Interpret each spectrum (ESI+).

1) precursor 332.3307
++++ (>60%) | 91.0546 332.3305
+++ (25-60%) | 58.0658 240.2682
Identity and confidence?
[M]+ of C23H42N: Benzyl-dimethyl-tetradecylammonium, CCCCCCCCCCCCCC[N+](C)(C)Cc1ccccc1, or an isomer much like it. Class: Benzene and substituted derivatives. Retention 4.3 min.
Structure candidates for C23H42N [M]+, most likely first: 0.97 Benzyl-dimethyl-tetradecylammonium, CCCCCCCCCCCCCC[N+](C)(C)Cc1ccccc1; 0.03 something else
Peak formulas, by exact mass: m/z 332.3305 precursor; m/z 240.2682 C16H34N+ (C7H8 lost); m/z 91.0546 C7H7+; m/z 58.0658 C3H8N+

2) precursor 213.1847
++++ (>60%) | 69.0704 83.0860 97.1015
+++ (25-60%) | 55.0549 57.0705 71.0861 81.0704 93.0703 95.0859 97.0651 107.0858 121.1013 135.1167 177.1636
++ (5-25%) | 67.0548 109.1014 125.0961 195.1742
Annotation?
The ion is C13H25O2+. Retention 4.3 min.
Peak formulas, by exact mass: m/z 195.1742 C13H23O+ (H2O lost); m/z 177.1636 C13H21+ (2 H2O lost); m/z 135.1167 C10H15+ (C3H10O2 lost); m/z 125.0961 C8H13O+ (C5H12O lost); m/z 109.1014 C8H13+ (C5H12O2 lost); m/z 107.0858 C8H11+ (C5H14O2 lost); m/z 97.1015 C7H13+ (C6H12O2 lost); m/z 97.0651 C6H9O+ (C7H16O lost); m/z 95.0859 C7H11+ (C6H14O2 lost); m/z 93.0703 C7H9+ (C6H16O2 lost); m/z 83.0860 C6H11+ (C7H14O2 lost); m/z 81.0704 C6H9+ (C7H16O2 lost); m/z 71.0861 C5H11+ (C8H14O2 lost); m/z 69.0704 C5H9+ (C8H16O2 lost); m/z 67.0548 C5H7+ (C8H18O2 lost); m/z 57.0705 C4H9+ (C9H16O2 lost); m/z 55.0549 C4H7+ (C9H18O2 lost)

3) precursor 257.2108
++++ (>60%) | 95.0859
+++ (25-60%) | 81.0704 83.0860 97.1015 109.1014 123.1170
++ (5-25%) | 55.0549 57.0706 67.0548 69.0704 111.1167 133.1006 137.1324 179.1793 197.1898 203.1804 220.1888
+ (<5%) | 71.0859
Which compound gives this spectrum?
C15H29O3+; most likely C15H28O3 as [M+H]+. No structure assigned. Retention 4.3 min.
Structure candidates for C15H28O3 [M+H]+, most likely first: 0.15 methyl 12-oxotetradecanoate, CCC(=O)CCCCCCCCCCC(=O)OC; 0.85 something else
Peak formulas, by exact mass: m/z 203.1804 C15H23+ (3 H2O lost); m/z 197.1898 C13H25O+ (C2H4O2 lost); m/z 179.1793 C13H23+ (C2H6O3 lost); m/z 137.1324 C10H17+ (C5H12O3 lost); m/z 133.1006 C10H13+ (C5H16O3 lost); m/z 123.1170 C9H15+ (C6H14O3 lost); m/z 111.1167 C8H15+ (C7H14O3 lost); m/z 109.1014 C8H13+ (C7H16O3 lost); m/z 97.1015 C7H13+ (C8H16O3 lost); m/z 95.0859 C7H11+ (C8H18O3 lost); m/z 83.0860 C6H11+ (C9H18O3 lost); m/z 81.0704 C6H9+ (C9H20O3 lost); m/z 71.0859 C5H11+ (C10H18O3 lost); m/z 69.0704 C5H9+ (C10H20O3 lost); m/z 67.0548 C5H7+ (C10H22O3 lost); m/z 57.0706 C4H9+; m/z 55.0549 C4H7+

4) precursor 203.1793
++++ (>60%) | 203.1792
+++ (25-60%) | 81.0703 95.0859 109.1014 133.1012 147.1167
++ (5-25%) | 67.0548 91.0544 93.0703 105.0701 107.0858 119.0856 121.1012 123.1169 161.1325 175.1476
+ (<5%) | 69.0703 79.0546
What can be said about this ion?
The ion is C15H23+. Retention 4.3 min.
Peak formulas, by exact mass: m/z 203.1792 precursor; m/z 175.1476 C13H19+ (C2H4 lost); m/z 161.1325 C12H17+ (C3H6 lost); m/z 147.1167 C11H15+ (C4H8 lost); m/z 133.1012 C10H13+ (C5H10 lost); m/z 123.1169 C9H15+ (C6H8 lost); m/z 121.1012 C9H13+ (C6H10 lost); m/z 119.0856 C9H11+ (C6H12 lost); m/z 109.1014 C8H13+ (C7H10 lost); m/z 107.0858 C8H11+ (C7H12 lost); m/z 105.0701 C8H9+ (C7H14 lost); m/z 95.0859 C7H11+ (C8H12 lost); m/z 93.0703 C7H9+ (C8H14 lost); m/z 91.0544 C7H7+ (C8H16 lost); m/z 81.0703 C6H9+ (C9H14 lost); m/z 79.0546 C6H7+ (C9H16 lost); m/z 69.0703 C5H9+ (C10H14 lost); m/z 67.0548 C5H7+ (C10H16 lost)

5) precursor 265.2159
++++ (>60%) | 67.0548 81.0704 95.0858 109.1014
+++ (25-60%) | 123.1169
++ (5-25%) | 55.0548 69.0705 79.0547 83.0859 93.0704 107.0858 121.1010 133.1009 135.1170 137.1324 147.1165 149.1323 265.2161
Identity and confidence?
The ion is C17H29O2+. Retention 4.3 min.
Peak formulas, by exact mass: m/z 265.2161 precursor; m/z 149.1323 C11H17+ (C6H12O2 lost); m/z 147.1165 C11H15+ (C6H14O2 lost); m/z 137.1324 C10H17+ (C7H12O2 lost); m/z 135.1170 C10H15+ (C7H14O2 lost); m/z 133.1009 C10H13+ (C7H16O2 lost); m/z 123.1169 C9H15+ (C8H14O2 lost); m/z 121.1010 C9H13+ (C8H16O2 lost); m/z 109.1014 C8H13+ (C9H16O2 lost); m/z 107.0858 C8H11+ (C9H18O2 lost); m/z 95.0858 C7H11+ (C10H18O2 lost); m/z 93.0704 C7H9+ (C10H20O2 lost); m/z 83.0859 C6H11+ (C11H18O2 lost); m/z 81.0704 C6H9+ (C11H20O2 lost); m/z 79.0547 C6H7+ (C11H22O2 lost); m/z 69.0705 C5H9+ (C12H20O2 lost); m/z 67.0548 C5H7+ (C12H22O2 lost); m/z 55.0548 C4H7+

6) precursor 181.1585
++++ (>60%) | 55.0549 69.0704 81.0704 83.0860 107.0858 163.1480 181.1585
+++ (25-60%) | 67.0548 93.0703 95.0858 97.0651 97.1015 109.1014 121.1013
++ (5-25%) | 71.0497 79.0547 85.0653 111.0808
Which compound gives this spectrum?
The ion is C12H21O+. Retention 4.3 min.
Peak formulas, by exact mass: m/z 181.1585 precursor; m/z 163.1480 C12H19+ (H2O lost); m/z 121.1013 C9H13+ (C3H8O lost); m/z 111.0808 C7H11O+ (C5H10 lost); m/z 109.1014 C8H13+ (C4H8O lost); m/z 107.0858 C8H11+ (C4H10O lost); m/z 97.1015 C7H13+ (C5H8O lost); m/z 97.0651 C6H9O+ (C6H12 lost); m/z 95.0858 C7H11+ (C5H10O lost); m/z 93.0703 C7H9+ (C5H12O lost); m/z 85.0653 C5H9O+ (C7H12 lost); m/z 83.0860 C6H11+ (C6H10O lost); m/z 81.0704 C6H9+ (C6H12O lost); m/z 79.0547 C6H7+ (C6H14O lost); m/z 71.0497 C4H7O+ (C8H14 lost); m/z 69.0704 C5H9+ (C7H12O lost); m/z 67.0548 C5H7+ (C7H14O lost); m/z 55.0549 C4H7+ (C8H14O lost)

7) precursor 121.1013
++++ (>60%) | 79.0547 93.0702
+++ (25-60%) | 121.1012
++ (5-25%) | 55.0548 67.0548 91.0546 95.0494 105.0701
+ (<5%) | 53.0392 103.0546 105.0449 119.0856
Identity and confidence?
The ion is C9H13+. Retention 4.3 min.
Peak formulas, by exact mass: m/z 121.1012 precursor; m/z 105.0701 C8H9+ (CH4 lost); m/z 93.0702 C7H9+ (C2H4 lost); m/z 91.0546 C7H7+ (C2H6 lost); m/z 79.0547 C6H7+ (C3H6 lost); m/z 67.0548 C5H7+ (C4H6 lost); m/z 55.0548 C4H7+ (C5H6 lost)

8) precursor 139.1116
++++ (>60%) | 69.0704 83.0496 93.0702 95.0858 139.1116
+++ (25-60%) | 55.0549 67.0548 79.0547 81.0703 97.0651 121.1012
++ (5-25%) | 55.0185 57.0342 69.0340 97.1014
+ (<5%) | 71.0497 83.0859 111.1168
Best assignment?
The ion is C9H15O+. Retention 4.3 min.
Peak formulas, by exact mass: m/z 139.1116 precursor; m/z 121.1012 C9H13+ (H2O lost); m/z 111.1168 C8H15+ (CO lost); m/z 97.1014 C7H13+ (C2H2O lost); m/z 97.0651 C6H9O+ (C3H6 lost); m/z 95.0858 C7H11+ (C2H4O lost); m/z 93.0702 C7H9+ (C2H6O lost); m/z 83.0859 C6H11+ (C3H4O lost); m/z 83.0496 C5H7O+ (C4H8 lost); m/z 81.0703 C6H9+ (C3H6O lost); m/z 79.0547 C6H7+ (C3H8O lost); m/z 71.0497 C4H7O+ (C5H8 lost); m/z 69.0704 C5H9+ (C4H6O lost); m/z 69.0340 C4H5O+ (C5H10 lost); m/z 67.0548 C5H7+ (C4H8O lost); m/z 57.0342 C3H5O+ (C6H10 lost); m/z 55.0549 C4H7+ (C5H8O lost); m/z 55.0185 C3H3O+ (C6H12 lost)

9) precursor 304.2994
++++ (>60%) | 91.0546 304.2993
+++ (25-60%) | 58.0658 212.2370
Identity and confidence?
[M]+ of C21H38N: Benzododecinium, CCCCCCCCCCCC[N+](C)(C)Cc1ccccc1, or an isomer much like it. Class: Benzene and substituted derivatives. Retention 4.3 min.
Structure candidates for C21H38N [M]+, most likely first: 0.97 Benzododecinium, CCCCCCCCCCCC[N+](C)(C)Cc1ccccc1; 0.03 something else
Peak formulas, by exact mass: m/z 304.2993 precursor; m/z 212.2370 C14H30N+ (C7H8 lost); m/z 91.0546 C7H7+; m/z 58.0658 C3H8N+

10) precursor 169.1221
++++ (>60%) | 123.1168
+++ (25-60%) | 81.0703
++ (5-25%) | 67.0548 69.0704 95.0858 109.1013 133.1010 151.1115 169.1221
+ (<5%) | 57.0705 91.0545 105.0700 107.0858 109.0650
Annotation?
C10H17O2+; most likely C10H16O2 as [M+H]+. No structure assigned. Retention 4.3 min.
Structure candidates for C10H16O2 [M+H]+, most likely first: 0.10 Chrysanthemic acid, CC(C)=CC1C(C(=O)O)C1(C)C; 0.07 CC1COC(=O)C2C(C)CCC12; 0.83 something else
Peak formulas, by exact mass: m/z 169.1221 precursor; m/z 151.1115 C10H15O+ (H2O lost); m/z 133.1010 C10H13+ (2 H2O lost); m/z 123.1168 C9H15+ (CH2O2 lost); m/z 109.1013 C8H13+ (C2H4O2 lost); m/z 107.0858 C8H11+ (C2H6O2 lost); m/z 95.0858 C7H11+ (C3H6O2 lost); m/z 81.0703 C6H9+ (C4H8O2 lost); m/z 69.0704 C5H9+ (C5H8O2 lost); m/z 67.0548 C5H7+ (C5H10O2 lost)

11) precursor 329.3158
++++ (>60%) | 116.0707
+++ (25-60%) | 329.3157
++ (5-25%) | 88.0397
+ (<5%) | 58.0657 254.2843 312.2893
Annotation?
C19H41N2O2+; most likely C19H40N2O2 as [M+H]+. No structure assigned. Retention 4.4 min.
Peak formulas, by exact mass: m/z 329.3157 precursor; m/z 116.0707 C5H10NO2+; m/z 88.0397 C3H6NO2+

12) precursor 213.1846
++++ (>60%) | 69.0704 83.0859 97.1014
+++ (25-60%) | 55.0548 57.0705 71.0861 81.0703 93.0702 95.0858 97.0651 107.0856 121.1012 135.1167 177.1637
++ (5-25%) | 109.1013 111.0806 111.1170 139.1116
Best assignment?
The ion is C13H25O2+. Retention 4.4 min.
Peak formulas, by exact mass: m/z 177.1637 C13H21+ (2 H2O lost); m/z 139.1116 C9H15O+ (C4H10O lost); m/z 135.1167 C10H15+ (C3H10O2 lost); m/z 111.1170 C8H15+ (C5H10O2 lost); m/z 111.0806 C7H11O+ (C6H14O lost); m/z 109.1013 C8H13+ (C5H12O2 lost); m/z 107.0856 C8H11+ (C5H14O2 lost); m/z 97.1014 C7H13+ (C6H12O2 lost); m/z 97.0651 C6H9O+ (C7H16O lost); m/z 95.0858 C7H11+ (C6H14O2 lost); m/z 93.0702 C7H9+ (C6H16O2 lost); m/z 83.0859 C6H11+ (C7H14O2 lost); m/z 81.0703 C6H9+ (C7H16O2 lost); m/z 71.0861 C5H11+ (C8H14O2 lost); m/z 69.0704 C5H9+ (C8H16O2 lost); m/z 57.0705 C4H9+ (C9H16O2 lost); m/z 55.0548 C4H7+ (C9H18O2 lost)

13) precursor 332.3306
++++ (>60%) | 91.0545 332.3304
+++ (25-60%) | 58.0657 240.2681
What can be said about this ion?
[M]+ of C23H42N: Benzyl-dimethyl-tetradecylammonium, CCCCCCCCCCCCCC[N+](C)(C)Cc1ccccc1, or an isomer much like it. Class: Benzene and substituted derivatives. Retention 4.4 min.
Structure candidates for C23H42N [M]+, most likely first: 0.97 Benzyl-dimethyl-tetradecylammonium, CCCCCCCCCCCCCC[N+](C)(C)Cc1ccccc1; 0.03 something else
Peak formulas, by exact mass: m/z 332.3304 precursor; m/z 91.0545 C7H7+; m/z 58.0657 C3H8N+

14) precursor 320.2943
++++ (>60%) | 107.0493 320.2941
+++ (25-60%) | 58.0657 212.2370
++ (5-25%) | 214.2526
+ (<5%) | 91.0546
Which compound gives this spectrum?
The ion is C21H38NO+. Retention 4.4 min.
Peak formulas, by exact mass: m/z 320.2941 precursor; m/z 214.2526 C14H32N+ (C7H6O lost); m/z 212.2370 C14H30N+ (C7H8O lost); m/z 107.0493 C7H7O+; m/z 58.0657 C3H8N+

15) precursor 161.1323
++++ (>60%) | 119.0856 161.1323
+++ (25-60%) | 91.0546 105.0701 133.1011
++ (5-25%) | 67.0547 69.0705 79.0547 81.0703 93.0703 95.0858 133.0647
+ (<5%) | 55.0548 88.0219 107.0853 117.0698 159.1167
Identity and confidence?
The ion is C12H17+. Retention 4.4 min.
Peak formulas, by exact mass: m/z 161.1323 precursor; m/z 133.1011 C10H13+ (C2H4 lost); m/z 119.0856 C9H11+ (C3H6 lost); m/z 105.0701 C8H9+ (C4H8 lost); m/z 95.0858 C7H11+ (C5H6 lost); m/z 93.0703 C7H9+ (C5H8 lost); m/z 91.0546 C7H7+ (C5H10 lost); m/z 81.0703 C6H9+ (C6H8 lost); m/z 79.0547 C6H7+ (C6H10 lost); m/z 69.0705 C5H9+ (C7H8 lost); m/z 67.0547 C5H7+ (C7H10 lost); m/z 55.0548 C4H7+ (C8H10 lost)

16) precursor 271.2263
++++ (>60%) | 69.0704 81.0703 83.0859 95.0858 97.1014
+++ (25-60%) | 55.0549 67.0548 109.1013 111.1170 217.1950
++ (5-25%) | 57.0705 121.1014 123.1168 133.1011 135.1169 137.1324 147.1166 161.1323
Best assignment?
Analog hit: FA 16:1 | [M+H]+ | delta +15.9949 | +O. (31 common, 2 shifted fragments) Ion C16H31O3+, neutral C16H30O3. Most simply an extra oxygen (hydroxylated or oxidized form), position undetermined. The formula is firmer than the structure. Retention 4.4 min.
Peak formulas, by exact mass: m/z 137.1324 C10H17+ (C6H14O3 lost); m/z 135.1169 C10H15+ (C6H16O3 lost); m/z 123.1168 C9H15+ (C7H16O3 lost); m/z 121.1014 C9H13+ (C7H18O3 lost); m/z 111.1170 C8H15+ (C8H16O3 lost); m/z 109.1013 C8H13+ (C8H18O3 lost); m/z 97.1014 C7H13+ (C9H18O3 lost); m/z 95.0858 C7H11+ (C9H20O3 lost); m/z 83.0859 C6H11+ (C10H20O3 lost); m/z 81.0703 C6H9+ (C10H22O3 lost); m/z 69.0704 C5H9+; m/z 67.0548 C5H7+; m/z 57.0705 C4H9+; m/z 55.0549 C4H7+

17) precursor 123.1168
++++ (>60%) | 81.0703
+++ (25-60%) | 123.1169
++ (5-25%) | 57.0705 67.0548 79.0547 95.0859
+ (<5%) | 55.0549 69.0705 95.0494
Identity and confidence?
The ion is C9H15+. Retention 4.4 min.
Peak formulas, by exact mass: m/z 123.1169 precursor; m/z 95.0859 C7H11+ (C2H4 lost); m/z 81.0703 C6H9+ (C3H6 lost); m/z 79.0547 C6H7+ (C3H8 lost); m/z 67.0548 C5H7+ (C4H8 lost); m/z 57.0705 C4H9+ (C5H6 lost)

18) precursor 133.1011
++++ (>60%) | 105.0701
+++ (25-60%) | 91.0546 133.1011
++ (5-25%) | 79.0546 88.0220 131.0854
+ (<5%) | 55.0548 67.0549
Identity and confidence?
The ion is C10H13+. May be an in-source fragment of scan 15. Retention 4.4 min.
Peak formulas, by exact mass: m/z 133.1011 precursor; m/z 105.0701 C8H9+ (C2H4 lost); m/z 91.0546 C7H7+ (C3H6 lost); m/z 79.0546 C6H7+ (C4H6 lost); m/z 55.0548 C4H7+ (C6H6 lost)

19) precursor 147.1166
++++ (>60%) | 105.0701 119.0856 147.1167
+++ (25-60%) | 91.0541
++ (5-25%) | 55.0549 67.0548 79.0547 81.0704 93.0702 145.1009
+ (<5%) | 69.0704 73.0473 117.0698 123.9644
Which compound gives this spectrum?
The ion is C11H15+. Retention 4.4 min.
Peak formulas, by exact mass: m/z 147.1167 precursor; m/z 119.0856 C9H11+ (C2H4 lost); m/z 105.0701 C8H9+ (C3H6 lost); m/z 93.0702 C7H9+ (C4H6 lost); m/z 91.0541 C7H7+ (C4H8 lost); m/z 81.0704 C6H9+ (C5H6 lost); m/z 79.0547 C6H7+ (C5H8 lost); m/z 69.0704 C5H9+ (C6H6 lost); m/z 67.0548 C5H7+ (C6H8 lost); m/z 55.0549 C4H7+ (C7H8 lost)

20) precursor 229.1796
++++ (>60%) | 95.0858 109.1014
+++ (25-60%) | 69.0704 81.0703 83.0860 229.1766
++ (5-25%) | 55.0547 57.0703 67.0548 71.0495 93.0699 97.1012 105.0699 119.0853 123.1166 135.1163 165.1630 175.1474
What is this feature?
C13H25O3+; most likely C13H24O3 as [M+H]+. No structure assigned. Class: Fatty Acyls. Retention 4.4 min.
Structure candidates for C13H24O3 [M+H]+, most likely first: 0.15 12-keto tridecanoic acid, CC(=O)CCCCCCCCCCC(=O)O; 0.85 something else
Peak formulas, by exact mass: m/z 135.1163 C10H15+ (C3H10O3 lost); m/z 123.1166 C9H15+ (C4H10O3 lost); m/z 119.0853 C9H11+ (C4H14O3 lost); m/z 109.1014 C8H13+ (C5H12O3 lost); m/z 105.0699 C8H9+ (C5H16O3 lost); m/z 97.1012 C7H13+ (C6H12O3 lost); m/z 95.0858 C7H11+ (C6H14O3 lost); m/z 93.0699 C7H9+ (C6H16O3 lost); m/z 83.0860 C6H11+ (C7H14O3 lost); m/z 81.0703 C6H9+ (C7H16O3 lost); m/z 71.0495 C4H7O+ (C9H18O2 lost); m/z 69.0704 C5H9+ (C8H16O3 lost); m/z 67.0548 C5H7+ (C8H18O3 lost); m/z 57.0703 C4H9+ (C9H16O3 lost); m/z 55.0547 C4H7+ (C9H18O3 lost)

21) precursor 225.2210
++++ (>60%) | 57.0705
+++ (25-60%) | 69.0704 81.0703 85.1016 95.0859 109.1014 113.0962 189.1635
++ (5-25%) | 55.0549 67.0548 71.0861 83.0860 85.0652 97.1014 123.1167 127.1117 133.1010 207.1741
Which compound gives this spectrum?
The ion is C15H29O+. Retention 4.4 min.
Peak formulas, by exact mass: m/z 127.1117 C8H15O+ (C7H14 lost); m/z 123.1167 C9H15+ (C6H14O lost); m/z 113.0962 C7H13O+ (C8H16 lost); m/z 109.1014 C8H13+ (C7H16O lost); m/z 97.1014 C7H13+ (C8H16O lost); m/z 95.0859 C7H11+ (C8H18O lost); m/z 85.1016 C6H13+ (C9H16O lost); m/z 85.0652 C5H9O+ (C10H20 lost); m/z 83.0860 C6H11+ (C9H18O lost); m/z 81.0703 C6H9+ (C9H20O lost); m/z 71.0861 C5H11+ (C10H18O lost); m/z 69.0704 C5H9+ (C10H20O lost); m/z 67.0548 C5H7+ (C10H22O lost); m/z 57.0705 C4H9+ (C11H20O lost); m/z 55.0549 C4H7+ (C11H22O lost)

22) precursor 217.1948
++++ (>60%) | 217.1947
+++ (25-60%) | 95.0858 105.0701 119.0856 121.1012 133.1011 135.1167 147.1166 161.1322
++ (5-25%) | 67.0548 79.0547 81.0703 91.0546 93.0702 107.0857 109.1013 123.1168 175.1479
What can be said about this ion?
The ion is C16H25+. Retention 4.4 min.
Peak formulas, by exact mass: m/z 217.1947 precursor; m/z 175.1479 C13H19+ (C3H6 lost); m/z 161.1322 C12H17+ (C4H8 lost); m/z 147.1166 C11H15+ (C5H10 lost); m/z 135.1167 C10H15+ (C6H10 lost); m/z 133.1011 C10H13+ (C6H12 lost); m/z 123.1168 C9H15+ (C7H10 lost); m/z 121.1012 C9H13+ (C7H12 lost); m/z 119.0856 C9H11+ (C7H14 lost); m/z 109.1013 C8H13+ (C8H12 lost); m/z 107.0857 C8H11+ (C8H14 lost); m/z 105.0701 C8H9+ (C8H16 lost); m/z 95.0858 C7H11+ (C9H14 lost); m/z 93.0702 C7H9+ (C9H16 lost); m/z 91.0546 C7H7+ (C9H18 lost); m/z 81.0703 C6H9+ (C10H16 lost); m/z 79.0547 C6H7+ (C10H18 lost); m/z 67.0548 C5H7+ (C11H18 lost)

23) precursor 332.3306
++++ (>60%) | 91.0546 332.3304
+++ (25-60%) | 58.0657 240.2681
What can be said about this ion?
[M]+ of C23H42N: Benzyl-dimethyl-tetradecylammonium, CCCCCCCCCCCCCC[N+](C)(C)Cc1ccccc1, or an isomer much like it. Class: Benzene and substituted derivatives. Retention 4.4 min.
Structure candidates for C23H42N [M]+, most likely first: 0.97 Benzyl-dimethyl-tetradecylammonium, CCCCCCCCCCCCCC[N+](C)(C)Cc1ccccc1; 0.03 something else
Peak formulas, by exact mass: m/z 332.3304 precursor; m/z 240.2681 C16H34N+ (C7H8 lost); m/z 91.0546 C7H7+; m/z 58.0657 C3H8N+

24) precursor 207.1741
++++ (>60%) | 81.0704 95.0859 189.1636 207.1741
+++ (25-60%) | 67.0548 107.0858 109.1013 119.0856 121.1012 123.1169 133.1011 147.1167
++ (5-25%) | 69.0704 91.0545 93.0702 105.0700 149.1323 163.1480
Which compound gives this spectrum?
Level 3: related to the [M+H]+ ion of b-Caryophyllene oxide, C=C1CCC2OC2(C)CCC2C1CC2(C)C, with -CH2 (-14.0157 Da). (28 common, 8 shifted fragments) Formula C14H22O, [M+H]+. Reads as one CH2 fewer (demethylated form or lower homolog). Co-elutes with scan 21, which gives this ion as a fragment: possibly formed in the source. Retention 4.5 min.
Peak formulas, by exact mass: m/z 207.1741 precursor; m/z 189.1636 C14H21+ (H2O lost); m/z 163.1480 C12H19+ (C2H4O lost); m/z 149.1323 C11H17+ (C3H6O lost); m/z 147.1167 C11H15+ (C3H8O lost); m/z 133.1011 C10H13+ (C4H10O lost); m/z 123.1169 C9H15+ (C5H8O lost); m/z 121.1012 C9H13+ (C5H10O lost); m/z 119.0856 C9H11+ (C5H12O lost); m/z 109.1013 C8H13+ (C6H10O lost); m/z 107.0858 C8H11+ (C6H12O lost); m/z 105.0700 C8H9+ (C6H14O lost); m/z 95.0859 C7H11+ (C7H12O lost); m/z 93.0702 C7H9+ (C7H14O lost); m/z 91.0545 C7H7+ (C7H16O lost); m/z 81.0704 C6H9+ (C8H14O lost); m/z 69.0704 C5H9+ (C9H14O lost); m/z 67.0548 C5H7+ (C9H16O lost)

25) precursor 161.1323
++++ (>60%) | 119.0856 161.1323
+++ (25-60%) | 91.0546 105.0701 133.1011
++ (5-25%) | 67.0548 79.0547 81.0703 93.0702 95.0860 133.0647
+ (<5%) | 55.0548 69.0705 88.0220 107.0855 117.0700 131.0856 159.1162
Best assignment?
The ion is C12H17+. Possibly an in-source product of scan 22. Retention 4.5 min.
Peak formulas, by exact mass: m/z 161.1323 precursor; m/z 133.1011 C10H13+ (C2H4 lost); m/z 119.0856 C9H11+ (C3H6 lost); m/z 105.0701 C8H9+ (C4H8 lost); m/z 95.0860 C7H11+ (C5H6 lost); m/z 93.0702 C7H9+ (C5H8 lost); m/z 91.0546 C7H7+ (C5H10 lost); m/z 81.0703 C6H9+ (C6H8 lost); m/z 79.0547 C6H7+ (C6H10 lost); m/z 69.0705 C5H9+ (C7H8 lost); m/z 67.0548 C5H7+ (C7H10 lost); m/z 55.0548 C4H7+ (C8H10 lost)

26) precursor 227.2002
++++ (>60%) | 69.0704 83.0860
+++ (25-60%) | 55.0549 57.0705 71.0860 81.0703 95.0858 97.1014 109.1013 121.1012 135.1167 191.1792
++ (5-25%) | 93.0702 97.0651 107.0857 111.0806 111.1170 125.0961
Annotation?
The ion is C14H27O2+. Retention 4.5 min.
Peak formulas, by exact mass: m/z 191.1792 C14H23+ (2 H2O lost); m/z 125.0961 C8H13O+ (C6H14O lost); m/z 121.1012 C9H13+ (C5H14O2 lost); m/z 111.1170 C8H15+ (C6H12O2 lost); m/z 111.0806 C7H11O+ (C7H16O lost); m/z 109.1013 C8H13+ (C6H14O2 lost); m/z 107.0857 C8H11+ (C6H16O2 lost); m/z 97.1014 C7H13+ (C7H14O2 lost); m/z 97.0651 C6H9O+ (C8H18O lost); m/z 95.0858 C7H11+ (C7H16O2 lost); m/z 93.0702 C7H9+ (C7H18O2 lost); m/z 83.0860 C6H11+ (C8H16O2 lost); m/z 81.0703 C6H9+ (C8H18O2 lost); m/z 71.0860 C5H11+ (C9H16O2 lost); m/z 69.0704 C5H9+ (C9H18O2 lost); m/z 57.0705 C4H9+ (C10H18O2 lost); m/z 55.0549 C4H7+ (C10H20O2 lost)

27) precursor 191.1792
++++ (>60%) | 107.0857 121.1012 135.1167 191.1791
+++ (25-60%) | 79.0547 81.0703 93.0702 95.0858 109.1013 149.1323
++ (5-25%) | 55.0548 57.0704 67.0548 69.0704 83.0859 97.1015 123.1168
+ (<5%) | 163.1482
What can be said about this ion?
The ion is C14H23+. Retention 4.5 min.
Peak formulas, by exact mass: m/z 191.1791 precursor; m/z 163.1482 C12H19+ (C2H4 lost); m/z 149.1323 C11H17+ (C3H6 lost); m/z 135.1167 C10H15+ (C4H8 lost); m/z 123.1168 C9H15+ (C5H8 lost); m/z 121.1012 C9H13+ (C5H10 lost); m/z 109.1013 C8H13+ (C6H10 lost); m/z 107.0857 C8H11+ (C6H12 lost); m/z 97.1015 C7H13+ (C7H10 lost); m/z 95.0858 C7H11+ (C7H12 lost); m/z 93.0702 C7H9+ (C7H14 lost); m/z 83.0859 C6H11+ (C8H12 lost); m/z 81.0703 C6H9+ (C8H14 lost); m/z 79.0547 C6H7+ (C8H16 lost); m/z 69.0704 C5H9+ (C9H14 lost); m/z 67.0548 C5H7+ (C9H16 lost); m/z 57.0704 C4H9+ (C10H14 lost); m/z 55.0548 C4H7+ (C10H16 lost)

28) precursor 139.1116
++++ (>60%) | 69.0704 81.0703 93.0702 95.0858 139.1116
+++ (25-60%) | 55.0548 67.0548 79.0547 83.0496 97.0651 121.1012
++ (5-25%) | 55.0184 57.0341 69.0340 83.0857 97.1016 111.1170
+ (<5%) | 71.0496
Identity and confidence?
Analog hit: Perillaldehyde | C=C(C)C1CC=C(C=O)CC1 | [M+H]+ | delta -12.0000 | -C. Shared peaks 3, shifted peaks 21. So [M+H]+ of C9H14O. Retention 4.5 min.
Peak formulas, by exact mass: m/z 139.1116 precursor; m/z 121.1012 C9H13+ (H2O lost); m/z 111.1170 C8H15+ (CO lost); m/z 97.1016 C7H13+ (C2H2O lost); m/z 97.0651 C6H9O+ (C3H6 lost); m/z 95.0858 C7H11+ (C2H4O lost); m/z 93.0702 C7H9+ (C2H6O lost); m/z 83.0857 C6H11+ (C3H4O lost); m/z 83.0496 C5H7O+ (C4H8 lost); m/z 81.0703 C6H9+ (C3H6O lost); m/z 79.0547 C6H7+ (C3H8O lost); m/z 71.0496 C4H7O+ (C5H8 lost); m/z 69.0704 C5H9+ (C4H6O lost); m/z 69.0340 C4H5O+ (C5H10 lost); m/z 67.0548 C5H7+ (C4H8O lost); m/z 57.0341 C3H5O+ (C6H10 lost); m/z 55.0548 C4H7+ (C5H8O lost); m/z 55.0184 C3H3O+ (C6H12 lost)

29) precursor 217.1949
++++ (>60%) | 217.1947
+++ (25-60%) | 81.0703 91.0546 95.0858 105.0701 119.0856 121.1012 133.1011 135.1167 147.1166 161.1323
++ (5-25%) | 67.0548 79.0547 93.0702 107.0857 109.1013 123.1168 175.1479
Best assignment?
The ion is C16H25+. Retention 4.5 min.
Peak formulas, by exact mass: m/z 217.1947 precursor; m/z 175.1479 C13H19+ (C3H6 lost); m/z 161.1323 C12H17+ (C4H8 lost); m/z 147.1166 C11H15+ (C5H10 lost); m/z 135.1167 C10H15+ (C6H10 lost); m/z 133.1011 C10H13+ (C6H12 lost); m/z 123.1168 C9H15+ (C7H10 lost); m/z 121.1012 C9H13+ (C7H12 lost); m/z 119.0856 C9H11+ (C7H14 lost); m/z 109.1013 C8H13+ (C8H12 lost); m/z 107.0857 C8H11+ (C8H14 lost); m/z 105.0701 C8H9+ (C8H16 lost); m/z 95.0858 C7H11+ (C9H14 lost); m/z 93.0702 C7H9+ (C9H16 lost); m/z 91.0546 C7H7+ (C9H18 lost); m/z 81.0703 C6H9+ (C10H16 lost); m/z 79.0547 C6H7+ (C10H18 lost); m/z 67.0548 C5H7+ (C11H18 lost)

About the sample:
Species: Streptomyces sp.
Acquired on: Q Exactive HF
Title: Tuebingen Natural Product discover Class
